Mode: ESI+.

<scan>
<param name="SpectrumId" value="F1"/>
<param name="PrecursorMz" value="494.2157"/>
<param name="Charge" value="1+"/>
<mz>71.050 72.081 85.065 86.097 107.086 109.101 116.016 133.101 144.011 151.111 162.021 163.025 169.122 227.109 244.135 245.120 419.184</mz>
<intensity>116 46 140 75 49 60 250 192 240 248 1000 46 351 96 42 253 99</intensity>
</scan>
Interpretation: Ion C20H36N3O9S+, likely [M+H]+ of C20H35N3O9S; structure open. RT 445 s.
Peak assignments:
- 419.184 C18H31N2O7S+
- 227.109 C12H19O2S+
- 169.122 C10H17O2+
- 162.021 C5H8NO3S+
- 151.111 C10H15O+
- 144.011 C5H6NO2S+
- 133.101 C10H13+
- 116.016 C4H6NOS+
- 109.101 C8H13+
- 107.086 C8H11+
- 86.097 C5H12N+
- 85.065 C5H9O+
- 72.081 C4H10N+
- 71.050 C4H7O+
Possible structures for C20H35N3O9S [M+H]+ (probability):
- NC(CCC(=O)NC(CSC(CCCCCCCO)CC(=O)O)C(=O)NCC(=O)O)C(=O)O (in silico) (0.18)
- other (0.82)

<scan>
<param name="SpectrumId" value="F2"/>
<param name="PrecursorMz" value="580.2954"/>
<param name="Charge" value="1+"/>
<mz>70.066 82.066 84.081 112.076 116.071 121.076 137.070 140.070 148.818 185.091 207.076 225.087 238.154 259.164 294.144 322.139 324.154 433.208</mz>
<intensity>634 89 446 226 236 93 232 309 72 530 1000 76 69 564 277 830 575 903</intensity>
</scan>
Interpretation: Ion C27H42N5O9+, likely [M+H]+ of C27H41N5O9; structure open. RT 417 s.
Peak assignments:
- 433.208 C21H29N4O6+
- 324.154 C15H22N3O5+
- 322.139 C15H20N3O5+
- 294.144 C14H20N3O4+
- 259.164 C12H23N2O4+
- 238.154 C12H20N3O2+
- 225.087 C10H13N2O4+
- 207.076 C10H11N2O3+
- 185.091 C8H13N2O3+
- 140.070 C7H10NO2+
- 137.070 C7H9N2O+
- 121.076 C7H9N2+
- 116.071 C5H10NO2+
- 112.076 C6H10NO+
- 84.081 C5H10N+
- 82.066 C5H8N+
- 70.066 C4H8N+

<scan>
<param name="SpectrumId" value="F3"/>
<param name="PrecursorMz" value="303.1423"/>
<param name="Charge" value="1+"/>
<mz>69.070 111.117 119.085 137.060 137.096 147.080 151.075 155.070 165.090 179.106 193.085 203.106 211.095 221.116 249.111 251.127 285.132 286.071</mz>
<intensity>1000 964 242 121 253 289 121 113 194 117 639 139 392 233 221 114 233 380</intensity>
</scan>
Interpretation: Ion C14H23O7+, likely [M+H]+ of C14H22O7; structure open. RT 448 s.
Peak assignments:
- 285.132 C14H21O6+
- 249.111 C14H17O4+
- 221.116 C13H17O3+
- 203.106 C13H15O2+
- 193.085 C11H13O3+
- 179.106 C11H15O2+
- 165.090 C10H13O2+
- 155.070 C8H11O3+
- 151.075 C9H11O2+
- 147.080 C10H11O+
- 137.096 C9H13O+
- 137.060 C8H9O2+
- 119.085 C9H11+
- 111.117 C8H15+
- 69.070 C5H9+

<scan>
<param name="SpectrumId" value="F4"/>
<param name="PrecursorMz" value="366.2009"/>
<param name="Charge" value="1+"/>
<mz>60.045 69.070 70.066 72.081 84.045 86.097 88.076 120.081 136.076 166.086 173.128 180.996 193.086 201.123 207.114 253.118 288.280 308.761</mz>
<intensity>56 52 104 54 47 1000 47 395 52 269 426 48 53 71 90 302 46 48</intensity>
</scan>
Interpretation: Ion C18H28N3O5+, likely [M+H]+ of C18H27N3O5; structure open. RT 431 s.
Peak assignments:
- 253.118 C12H17N2O4+
- 201.123 C9H17N2O3+
- 193.086 C11H13O3+
- 173.128 C8H17N2O2+
- 166.086 C9H12NO2+
- 136.076 C8H10NO+
- 120.081 C8H10N+
- 88.076 C4H10NO+
- 86.097 C5H12N+
- 84.045 C4H6NO+
- 72.081 C4H10N+
- 70.066 C4H8N+
- 69.070 C5H9+
- 60.045 C2H6NO+
Possible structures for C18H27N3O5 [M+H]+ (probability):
- Ile-Ser-Phe, CCC(C)C(N)C(=O)NC(CO)C(=O)NC(Cc1ccccc1)C(=O)O (0.50)
- Leu-Ser-Phe, CC(C)CC(N)C(=O)NC(CO)C(=O)NC(Cc1ccccc1)C(=O)O (0.12)
- other (0.38)

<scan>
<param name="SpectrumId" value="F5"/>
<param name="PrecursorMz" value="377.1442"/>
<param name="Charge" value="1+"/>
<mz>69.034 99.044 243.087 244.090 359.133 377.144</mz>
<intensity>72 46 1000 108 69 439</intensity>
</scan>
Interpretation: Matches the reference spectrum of Riboflavin. Formula C17H20N4O6, ion [M+H]+, structure Cc1cc2nc3c(O)nc(=O)nc-3n(CC(O)C(O)C(O)CO)c2cc1C. RT 430 s.
Peak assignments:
- 377.144 precursor
- 359.133 C17H19N4O5+
- 99.044 C5H7O2+
- 69.034 C4H5O+

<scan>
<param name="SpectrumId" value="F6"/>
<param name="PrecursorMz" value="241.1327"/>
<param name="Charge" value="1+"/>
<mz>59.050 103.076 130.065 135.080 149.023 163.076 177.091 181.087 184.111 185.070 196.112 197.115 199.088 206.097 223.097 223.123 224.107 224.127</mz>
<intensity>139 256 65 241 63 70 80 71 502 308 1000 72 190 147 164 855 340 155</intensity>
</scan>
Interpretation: Ion formula C15H17N2O+; adduct and structure open. RT 429 s.
Peak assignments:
- 224.107 C15H14NO+
- 223.123 C15H15N2+
- 206.097 C15H12N+
- 196.112 C14H14N+
- 184.111 C13H14N+
- 135.080 C9H11O+
- 130.065 C9H8N+
- 59.050 C3H7O+

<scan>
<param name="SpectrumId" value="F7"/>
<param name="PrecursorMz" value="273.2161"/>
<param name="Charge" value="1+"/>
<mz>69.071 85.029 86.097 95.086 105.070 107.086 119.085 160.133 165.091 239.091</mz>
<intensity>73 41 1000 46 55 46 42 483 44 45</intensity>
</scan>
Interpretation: Ion C14H29N2O3+, likely [M+H]+ of C14H28N2O3; structure open. Class: Carboxylic acids and derivatives. RT 449 s.
Peak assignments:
- 160.133 C8H18NO2+
- 119.085 C9H11+
- 107.086 C8H11+
- 105.070 C8H9+
- 95.086 C7H11+
- 86.097 C5H12N+
- 85.029 C4H5O2+
- 69.071 C5H9+

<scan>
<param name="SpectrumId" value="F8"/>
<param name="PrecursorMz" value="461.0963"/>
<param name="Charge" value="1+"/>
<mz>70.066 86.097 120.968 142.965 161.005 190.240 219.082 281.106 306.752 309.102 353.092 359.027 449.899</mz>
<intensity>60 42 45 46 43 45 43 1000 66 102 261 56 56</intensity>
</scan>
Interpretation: Unknown. RT 409 s.

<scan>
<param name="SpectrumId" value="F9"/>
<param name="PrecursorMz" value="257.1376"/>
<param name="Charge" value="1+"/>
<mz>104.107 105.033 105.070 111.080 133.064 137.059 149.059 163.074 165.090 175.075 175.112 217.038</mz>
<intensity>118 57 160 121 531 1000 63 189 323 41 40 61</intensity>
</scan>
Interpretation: Ion C13H21O5+, likely [M+H]+ of C13H20O5; structure open. RT 428 s.
Peak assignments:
- 175.112 C12H15O+
- 175.075 C11H11O2+
- 165.090 C10H13O2+
- 137.059 C8H9O2+
- 133.064 C9H9O+
- 111.080 C7H11O+
- 105.070 C8H9+
- 105.033 C7H5O+
Possible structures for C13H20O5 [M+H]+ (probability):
- 2-[4-(3-Hydroxypropyl)-2-methoxyphenoxy]-1,3-propanediol, COc1cc(CCCO)ccc1OC(CO)CO (0.13)
- other (0.87)

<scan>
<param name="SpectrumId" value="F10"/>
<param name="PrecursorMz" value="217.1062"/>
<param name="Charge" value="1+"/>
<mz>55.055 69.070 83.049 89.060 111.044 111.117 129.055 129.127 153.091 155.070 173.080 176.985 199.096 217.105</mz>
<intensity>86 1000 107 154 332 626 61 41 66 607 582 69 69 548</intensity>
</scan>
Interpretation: Not annotated. RT 390 s.

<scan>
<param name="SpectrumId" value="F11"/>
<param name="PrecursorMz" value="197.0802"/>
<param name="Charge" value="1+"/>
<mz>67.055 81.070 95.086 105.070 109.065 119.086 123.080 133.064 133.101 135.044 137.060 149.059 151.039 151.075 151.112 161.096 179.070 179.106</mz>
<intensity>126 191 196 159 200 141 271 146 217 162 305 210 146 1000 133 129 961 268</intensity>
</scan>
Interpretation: Xanthoxylin, COc1cc(O)c(C(C)=O)c(OC)c1 or a close isomer (C10H12O4, [M+H]+). RT 444 s.
Peak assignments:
- 179.070 C10H11O3+
- 151.075 C9H11O2+
- 151.039 C8H7O3+
- 149.059 C9H9O2+
- 137.060 C8H9O2+
- 135.044 C8H7O2+
- 133.064 C9H9O+
- 123.080 C8H11O+
- 119.086 C9H11+
- 109.065 C7H9O+
- 105.070 C8H9+
- 95.086 C7H11+
- 81.070 C6H9+
- 67.055 C5H7+

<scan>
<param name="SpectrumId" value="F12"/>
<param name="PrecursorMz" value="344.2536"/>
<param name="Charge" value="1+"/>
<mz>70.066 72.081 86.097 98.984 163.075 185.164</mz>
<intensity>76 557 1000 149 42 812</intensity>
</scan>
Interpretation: Ion C17H34N3O4+, likely [M+H]+ of C17H33N3O4; structure open. Class: Polypeptides. RT 436 s.
Peak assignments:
- 185.164 C10H21N2O+
- 163.075 C10H11O2+
- 86.097 C5H12N+
- 72.081 C4H10N+
- 70.066 C4H8N+

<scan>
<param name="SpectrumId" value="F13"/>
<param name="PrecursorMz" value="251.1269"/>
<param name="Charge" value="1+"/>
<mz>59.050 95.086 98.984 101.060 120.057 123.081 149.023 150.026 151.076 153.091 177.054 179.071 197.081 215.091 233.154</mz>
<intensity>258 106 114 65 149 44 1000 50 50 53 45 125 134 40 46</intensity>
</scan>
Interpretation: Ion C14H19O4+, likely [M+H]+ of C14H18O4; structure open. RT 435 s.
Peak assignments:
- 197.081 C10H13O4+
- 179.071 C10H11O3+
- 177.054 C10H9O3+
- 153.091 C9H13O2+
- 151.076 C9H11O2+
- 149.023 C8H5O3+
- 123.081 C8H11O+
- 120.057 C8H8O+•
- 101.060 C5H9O2+
- 95.086 C7H11+
- 59.050 C3H7O+
Possible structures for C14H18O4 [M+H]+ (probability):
- Dipropyl phthalate, CCCOC(=O)c1ccccc1C(=O)OCCC (0.14)
- 2-O-butyl 1-O-ethyl benzene-1,2-dicarboxylate, CCCCOC(=O)c1ccccc1C(=O)OCC (0.07)
- Diisopropyl phthalate, CC(C)OC(=O)c1ccccc1C(=O)OC(C)C (0.04)
- other (0.75)

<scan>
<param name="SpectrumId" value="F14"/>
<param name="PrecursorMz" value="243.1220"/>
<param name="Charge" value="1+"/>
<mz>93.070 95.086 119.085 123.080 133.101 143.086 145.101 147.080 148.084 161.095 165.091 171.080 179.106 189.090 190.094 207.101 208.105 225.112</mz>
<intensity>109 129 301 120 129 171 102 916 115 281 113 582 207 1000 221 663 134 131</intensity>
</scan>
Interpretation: Ion C12H19O5+, likely [M+H]+ of C12H18O5; structure open. RT 450 s.
Peak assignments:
- 225.112 C12H17O4+
- 207.101 C12H15O3+
- 189.090 C12H13O2+
- 179.106 C11H15O2+
- 171.080 C12H11O+
- 165.091 C10H13O2+
- 161.095 C11H13O+
- 147.080 C10H11O+
- 145.101 C11H13+
- 143.086 C11H11+
- 133.101 C10H13+
- 123.080 C8H11O+
- 119.085 C9H11+
- 95.086 C7H11+
- 93.070 C7H9+

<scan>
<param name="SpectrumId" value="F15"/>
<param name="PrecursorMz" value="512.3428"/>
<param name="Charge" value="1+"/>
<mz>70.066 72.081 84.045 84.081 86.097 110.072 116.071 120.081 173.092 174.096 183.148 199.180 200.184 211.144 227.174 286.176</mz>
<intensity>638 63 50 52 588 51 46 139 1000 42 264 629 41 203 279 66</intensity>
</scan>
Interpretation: Ion C25H46N5O6+, likely [M+H]+ of C25H45N5O6; structure open. Class: Polypeptides. RT 440 s.
Peak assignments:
- 286.176 C13H24N3O4+
- 211.144 C11H19N2O2+
- 199.180 C11H23N2O+
- 183.148 C10H19N2O+
- 173.092 C7H13N2O3+
- 120.081 C8H10N+
- 116.071 C5H10NO2+
- 110.072 C5H8N3+
- 86.097 C5H12N+
- 84.081 C5H10N+
- 84.045 C4H6NO+
- 72.081 C4H10N+
- 70.066 C4H8N+

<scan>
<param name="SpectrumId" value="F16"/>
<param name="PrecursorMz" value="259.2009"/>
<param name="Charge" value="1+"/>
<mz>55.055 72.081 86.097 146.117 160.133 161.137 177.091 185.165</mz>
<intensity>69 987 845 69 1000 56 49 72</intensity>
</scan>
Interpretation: Ion C13H27N2O3+, likely [M+H]+ of C13H26N2O3; structure open. Class: Carboxylic acids and derivatives. RT 432 s.
Peak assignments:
- 185.165 C10H21N2O+
- 160.133 C8H18NO2+
- 146.117 C7H16NO2+
- 86.097 C5H12N+
- 72.081 C4H10N+
- 55.055 C4H7+
Possible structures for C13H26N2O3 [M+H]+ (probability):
- CCOC(=O)C(NC(=O)C(N)C(C)C)C(C)CC (in silico) (0.13)
- other (0.87)

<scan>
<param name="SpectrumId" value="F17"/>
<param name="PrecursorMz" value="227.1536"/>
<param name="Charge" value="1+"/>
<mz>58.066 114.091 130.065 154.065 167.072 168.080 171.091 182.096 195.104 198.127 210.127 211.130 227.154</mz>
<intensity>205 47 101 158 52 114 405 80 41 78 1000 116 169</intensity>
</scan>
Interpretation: Ion C15H19N2+, likely [M+H]+ of C15H18N2; structure open. RT 445 s.
Peak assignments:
- 227.154 precursor
- 210.127 C15H16N+
- 198.127 C14H16N+
- 182.096 C13H12N+
- 171.091 C11H11N2+
- 168.080 C12H10N+
- 154.065 C11H8N+
- 130.065 C9H8N+
- 58.066 C3H8N+
Possible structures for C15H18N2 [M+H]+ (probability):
- CC(C)=CC1NCCc2c[nH]c3cccc1c23 (0.39)
- CC(C)=CC1c2cccc3[nH]cc(c23)CC1N (in silico) (0.03)
- other (0.58)

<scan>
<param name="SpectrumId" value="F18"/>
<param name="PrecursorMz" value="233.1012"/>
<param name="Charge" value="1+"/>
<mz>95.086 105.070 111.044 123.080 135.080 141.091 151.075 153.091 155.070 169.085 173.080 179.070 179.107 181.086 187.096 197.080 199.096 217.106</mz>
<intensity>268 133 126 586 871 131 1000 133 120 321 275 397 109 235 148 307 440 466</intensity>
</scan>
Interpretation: Ion C10H17O6+, likely [M+H]+ of C10H16O6; structure open. RT 439 s.
Peak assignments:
- 197.080 C10H13O4+
- 187.096 C9H15O4+
- 179.070 C10H11O3+
- 173.080 C8H13O4+
- 169.085 C9H13O3+
- 155.070 C8H11O3+
- 153.091 C9H13O2+
- 151.075 C9H11O2+
- 141.091 C8H13O2+
- 135.080 C9H11O+
- 123.080 C8H11O+
- 111.044 C6H7O2+
- 105.070 C8H9+
- 95.086 C7H11+

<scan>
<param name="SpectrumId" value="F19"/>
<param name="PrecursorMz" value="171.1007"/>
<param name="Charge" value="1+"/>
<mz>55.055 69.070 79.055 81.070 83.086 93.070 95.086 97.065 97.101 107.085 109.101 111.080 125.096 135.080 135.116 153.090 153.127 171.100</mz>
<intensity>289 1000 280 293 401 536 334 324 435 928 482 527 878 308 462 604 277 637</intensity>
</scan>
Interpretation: Ion C9H15O3+, likely [M+H]+ of C9H14O3; structure open. RT 383 s.
Peak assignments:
- 171.100 precursor
- 153.090 C9H13O2+
- 135.080 C9H11O+
- 125.096 C8H13O+
- 111.080 C7H11O+
- 109.101 C8H13+
- 107.085 C8H11+
- 97.101 C7H13+
- 97.065 C6H9O+
- 95.086 C7H11+
- 93.070 C7H9+
- 83.086 C6H11+
- 81.070 C6H9+
- 79.055 C6H7+
- 69.070 C5H9+
- 55.055 C4H7+
Possible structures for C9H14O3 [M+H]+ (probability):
- 4-hydroxybut-2-enyl 2-methylbut-2-enoate, CC=C(C)C(=O)OCC=CCO (0.19)
- Myrotheciumone A, CC1C2CC(=O)OC2CC1(C)O (0.05)
- other (0.76)

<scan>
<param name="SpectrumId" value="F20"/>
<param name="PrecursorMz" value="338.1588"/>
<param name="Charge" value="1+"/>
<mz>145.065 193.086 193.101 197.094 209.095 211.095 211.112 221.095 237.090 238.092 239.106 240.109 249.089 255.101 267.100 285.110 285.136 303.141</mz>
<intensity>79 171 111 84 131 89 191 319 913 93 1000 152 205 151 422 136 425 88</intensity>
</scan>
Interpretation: Ion formula C17H24NO6+; adduct and structure open. RT 451 s.
Peak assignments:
- 285.136 C17H19NO3+•
- 267.100 C17H15O3+
- 255.101 C16H15O3+
- 239.106 C16H15O2+
- 237.090 C16H13O2+
- 221.095 C16H13O+
- 211.112 C15H15O+
- 211.095 C11H15O4+
- 209.095 C15H13O+
- 193.101 C15H13+
- 193.086 C11H13O3+
- 145.065 C10H9O+

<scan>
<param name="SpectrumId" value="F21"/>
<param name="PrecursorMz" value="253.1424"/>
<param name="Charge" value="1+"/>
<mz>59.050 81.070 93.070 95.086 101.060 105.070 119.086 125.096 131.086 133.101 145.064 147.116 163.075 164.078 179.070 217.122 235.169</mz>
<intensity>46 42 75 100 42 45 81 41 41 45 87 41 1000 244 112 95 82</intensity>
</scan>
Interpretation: Ion C14H21O4+, likely [M+H]+ of C14H20O4; structure open. RT 448 s.
Peak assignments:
- 217.122 C14H17O2+
- 179.070 C10H11O3+
- 163.075 C10H11O2+
- 147.116 C11H15+
- 133.101 C10H13+
- 131.086 C10H11+
- 125.096 C8H13O+
- 119.086 C9H11+
- 105.070 C8H9+
- 101.060 C5H9O2+
- 95.086 C7H11+
- 93.070 C7H9+
- 81.070 C6H9+
- 59.050 C3H7O+

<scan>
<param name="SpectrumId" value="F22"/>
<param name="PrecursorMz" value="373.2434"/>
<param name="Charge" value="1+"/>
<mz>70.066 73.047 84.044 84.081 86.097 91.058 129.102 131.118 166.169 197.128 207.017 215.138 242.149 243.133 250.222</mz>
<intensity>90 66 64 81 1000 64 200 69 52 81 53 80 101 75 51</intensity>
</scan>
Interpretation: Ion C17H33N4O5+, likely [M+H]+ of C17H32N4O5; structure open. RT 408 s.
Peak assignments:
- 243.133 C11H19N2O4+
- 242.149 C11H20N3O3+
- 215.138 C10H19N2O3+
- 197.128 C10H17N2O2+
- 131.118 C6H15N2O+
- 129.102 C6H13N2O+
- 86.097 C5H12N+
- 84.081 C5H10N+
- 84.044 C4H6NO+
- 70.066 C4H8N+

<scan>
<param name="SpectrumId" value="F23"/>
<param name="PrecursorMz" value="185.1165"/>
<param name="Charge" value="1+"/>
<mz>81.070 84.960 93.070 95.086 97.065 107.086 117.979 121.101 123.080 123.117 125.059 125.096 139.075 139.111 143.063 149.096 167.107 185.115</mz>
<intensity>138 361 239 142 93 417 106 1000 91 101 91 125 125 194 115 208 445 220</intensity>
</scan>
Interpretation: Ion formula C10H17O3+; adduct and structure open. RT 428 s.
Peak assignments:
- 167.107 C10H15O2+
- 149.096 C10H13O+
- 139.111 C9H15O+
- 139.075 C8H11O2+
- 125.096 C8H13O+
- 125.059 C7H9O2+
- 123.117 C9H15+
- 123.080 C8H11O+
- 121.101 C9H13+
- 107.086 C8H11+
- 97.065 C6H9O+
- 95.086 C7H11+
- 93.070 C7H9+
- 81.070 C6H9+

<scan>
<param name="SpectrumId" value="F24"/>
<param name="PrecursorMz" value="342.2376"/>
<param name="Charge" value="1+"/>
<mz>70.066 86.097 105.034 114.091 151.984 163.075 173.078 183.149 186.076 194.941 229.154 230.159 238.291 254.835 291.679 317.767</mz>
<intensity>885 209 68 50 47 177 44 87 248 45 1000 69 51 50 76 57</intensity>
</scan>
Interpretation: diprotin A, CCC(C)C(N)C(=O)N1CCCC1C(=O)NC(C(=O)O)C(C)CC or a close isomer (C17H31N3O4, [M+H]+). Class: Carboxylic acids and derivatives. RT 411 s.
Peak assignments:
- 229.154 C11H21N2O3+
- 186.076 C8H12NO4+
- 183.149 C10H19N2O+
- 163.075 C10H11O2+
- 114.091 C6H12NO+
- 105.034 C7H5O+
- 86.097 C5H12N+
- 70.066 C4H8N+
Possible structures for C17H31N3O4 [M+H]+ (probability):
- diprotin A, CCC(C)C(N)C(=O)N1CCCC1C(=O)NC(C(=O)O)C(C)CC (0.14)
- Leu-Pro-Ile, CCC(C)C(NC(=O)C1CCCN1C(=O)C(N)CC(C)C)C(=O)O (0.04)
- Ile-Pro-Leu, CCC(C)C(N)C(=O)N1CCCC1C(=O)NC(CC(C)C)C(=O)O (0.04)
- other (0.78)

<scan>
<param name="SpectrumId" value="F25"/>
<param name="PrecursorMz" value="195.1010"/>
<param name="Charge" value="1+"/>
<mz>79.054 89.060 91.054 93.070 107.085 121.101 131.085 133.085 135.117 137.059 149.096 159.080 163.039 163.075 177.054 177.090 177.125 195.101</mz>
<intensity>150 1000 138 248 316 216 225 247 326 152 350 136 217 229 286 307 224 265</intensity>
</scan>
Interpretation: Ion formula C11H15O3+; adduct and structure open. RT 452 s.
Peak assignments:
- 195.101 precursor
- 177.090 C11H13O2+
- 163.075 C10H11O2+
- 159.080 C11H11O+
- 149.096 C10H13O+
- 137.059 C8H9O2+
- 131.085 C10H11+
- 121.101 C9H13+
- 107.085 C8H11+
- 93.070 C7H9+
- 91.054 C7H7+
- 79.054 C6H7+

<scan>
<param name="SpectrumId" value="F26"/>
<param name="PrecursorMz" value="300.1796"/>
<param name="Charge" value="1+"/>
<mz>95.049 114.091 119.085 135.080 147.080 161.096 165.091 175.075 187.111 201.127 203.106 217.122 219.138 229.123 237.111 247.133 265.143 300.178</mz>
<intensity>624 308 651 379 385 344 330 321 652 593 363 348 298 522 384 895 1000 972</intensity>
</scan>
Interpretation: Ion formula C15H26NO5+; adduct and structure open. RT 446 s.
Peak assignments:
- 300.178 precursor
- 265.143 C15H21O4+
- 247.133 C15H19O3+
- 237.111 C13H17O4+
- 229.123 C15H17O2+
- 219.138 C14H19O2+
- 217.122 C14H17O2+
- 203.106 C13H15O2+
- 201.127 C14H17O+
- 187.111 C13H15O+
- 165.091 C10H13O2+
- 161.096 C11H13O+
- 147.080 C10H11O+
- 135.080 C9H11O+
- 119.085 C9H11+
- 95.049 C6H7O+

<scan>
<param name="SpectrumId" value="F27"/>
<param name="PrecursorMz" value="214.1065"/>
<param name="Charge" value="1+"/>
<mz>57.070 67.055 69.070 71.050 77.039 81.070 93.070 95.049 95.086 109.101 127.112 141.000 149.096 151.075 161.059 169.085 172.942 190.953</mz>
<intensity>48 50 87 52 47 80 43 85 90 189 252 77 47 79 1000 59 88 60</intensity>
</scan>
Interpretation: Ion C10H16NO4+, likely [M+NH4]+ of C10H12O4; structure open. RT 394 s.
Peak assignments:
- 169.085 C9H13O3+
- 161.059 C10H9O2+
- 151.075 C9H11O2+
- 127.112 C8H15O+
- 109.101 C8H13+
- 95.086 C7H11+
- 95.049 C6H7O+
- 93.070 C7H9+
- 81.070 C6H9+
- 77.039 C6H5+
- 71.050 C4H7O+
- 69.070 C5H9+
- 67.055 C5H7+
- 57.070 C4H9+

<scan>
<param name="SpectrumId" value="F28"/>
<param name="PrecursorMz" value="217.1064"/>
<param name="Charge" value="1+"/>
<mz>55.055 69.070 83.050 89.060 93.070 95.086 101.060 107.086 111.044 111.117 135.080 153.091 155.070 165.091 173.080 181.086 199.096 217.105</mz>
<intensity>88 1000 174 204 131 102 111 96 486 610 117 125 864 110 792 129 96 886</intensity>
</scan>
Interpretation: No annotation. RT 421 s.

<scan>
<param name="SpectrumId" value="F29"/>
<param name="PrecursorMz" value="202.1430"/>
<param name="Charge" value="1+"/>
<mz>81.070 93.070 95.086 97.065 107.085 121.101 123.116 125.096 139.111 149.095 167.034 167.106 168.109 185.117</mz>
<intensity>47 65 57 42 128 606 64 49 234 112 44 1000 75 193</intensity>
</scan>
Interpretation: Ion C10H20NO3+, likely [M+NH4]+ of C10H16O3; structure open. RT 438 s.
Peak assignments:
- 185.117 C10H17O3+
- 167.106 C10H15O2+
- 149.095 C10H13O+
- 139.111 C9H15O+
- 125.096 C8H13O+
- 123.116 C9H15+
- 121.101 C9H13+
- 107.085 C8H11+
- 97.065 C6H9O+
- 95.086 C7H11+
- 93.070 C7H9+
- 81.070 C6H9+

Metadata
Organisms in the study include: Bacteria, Fungi
Mass spectrometer: Q Exactive Plus
Study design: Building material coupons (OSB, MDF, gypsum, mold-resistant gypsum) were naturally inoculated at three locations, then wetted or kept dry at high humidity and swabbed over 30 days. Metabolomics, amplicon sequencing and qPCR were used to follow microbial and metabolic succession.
Material: building material coupon swab
Setting: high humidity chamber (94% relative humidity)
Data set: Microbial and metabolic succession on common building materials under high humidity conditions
Keywords: metabolomics, built environment
